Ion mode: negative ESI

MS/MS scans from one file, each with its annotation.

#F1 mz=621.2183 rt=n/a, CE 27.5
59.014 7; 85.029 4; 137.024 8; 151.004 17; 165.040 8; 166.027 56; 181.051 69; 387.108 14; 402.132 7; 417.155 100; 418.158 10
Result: Ion C30H37O14-, likely [M-H]- of C30H38O14; structure open. Confidence 0.99.
Candidates for C30H38O14 [M-H]-, with the chance of each: COc1cc(C2OCC3C(c4cc(OC)c(OC5OC(COC(C)=O)C(O)C(O)C5O)c(OC)c4)OCC23)cc(OC)c1O, p=0.26; none of these, p=0.74
Annotated peaks: m/z 417.155 C22H25O8-; m/z 387.108 C20H19O8-; m/z 181.051 C9H9O4-; m/z 166.027 C8H6O4-•; m/z 165.040 C5H9O6-; m/z 137.024 C7H5O3-; m/z 85.029 C4H5O2-; m/z 59.014 C2H3O2-

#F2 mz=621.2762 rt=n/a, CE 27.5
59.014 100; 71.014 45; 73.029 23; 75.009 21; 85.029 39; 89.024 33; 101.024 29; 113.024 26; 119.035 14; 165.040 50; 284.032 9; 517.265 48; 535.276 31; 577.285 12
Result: Ion formula C28H45O15-; adduct and structure open. Confidence 0.94.
Annotated peaks: m/z 535.276 C25H43O12- (C3H2O3 lost); m/z 517.265 C25H41O11- (C3H4O4 lost); m/z 165.040 C5H9O6-; m/z 119.035 C4H7O4-; m/z 113.024 C5H5O3-; m/z 101.024 C4H5O3-; m/z 89.024 C3H5O3-; m/z 85.029 C4H5O2-; m/z 75.009 C2H3O3-; m/z 73.029 C3H5O2-; m/z 71.014 C3H3O2-; m/z 59.014 C2H3O2-

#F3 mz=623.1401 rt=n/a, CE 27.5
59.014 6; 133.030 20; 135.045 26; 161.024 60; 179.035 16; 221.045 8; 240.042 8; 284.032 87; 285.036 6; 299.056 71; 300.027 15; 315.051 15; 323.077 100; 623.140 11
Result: Ion formula C31H27O14-; adduct and structure open. Confidence 1.00.
Annotated peaks: m/z 623.140 C31H27O14- precursor; m/z 323.077 C15H15O8-; m/z 315.051 C16H11O7-; m/z 300.027 C15H8O7-•; m/z 299.056 C16H11O6-; m/z 284.032 C15H8O6-•; m/z 221.045 C11H9O5-; m/z 179.035 C9H7O4-; m/z 161.024 C9H5O3-; m/z 135.045 C8H7O2-; m/z 133.030 C8H5O2-; m/z 59.014 C2H3O2-

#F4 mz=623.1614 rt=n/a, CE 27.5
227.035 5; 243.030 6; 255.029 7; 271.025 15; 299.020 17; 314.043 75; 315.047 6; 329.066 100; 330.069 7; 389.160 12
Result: Ion C28H31O16-, likely [M-H]- of C28H32O16; structure open. Confidence 0.97.
Annotated peaks: m/z 389.160 C21H25O7-; m/z 329.066 C17H13O7-; m/z 314.043 C16H10O7-•; m/z 243.030 C13H7O5-; m/z 227.035 C13H7O4-

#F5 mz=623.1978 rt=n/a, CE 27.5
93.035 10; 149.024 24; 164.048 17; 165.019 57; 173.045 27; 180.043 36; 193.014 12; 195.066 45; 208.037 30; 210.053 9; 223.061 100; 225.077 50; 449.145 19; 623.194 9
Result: Ion C29H35O15-, likely [M-H]- of C29H36O15; structure open. Confidence 0.92.
Annotated peaks: m/z 623.194 C29H35O15- precursor; m/z 449.145 C22H25O10- (C7H10O5 lost); m/z 225.077 C11H13O5-; m/z 223.061 C11H11O5-; m/z 208.037 C10H8O5-•; m/z 195.066 C10H11O4-; m/z 193.014 C9H5O5-; m/z 180.043 C9H8O4-•; m/z 173.045 C7H9O5-; m/z 165.019 C8H5O4-; m/z 164.048 C9H8O3-•; m/z 149.024 C8H5O3-; m/z 93.035 C6H5O-
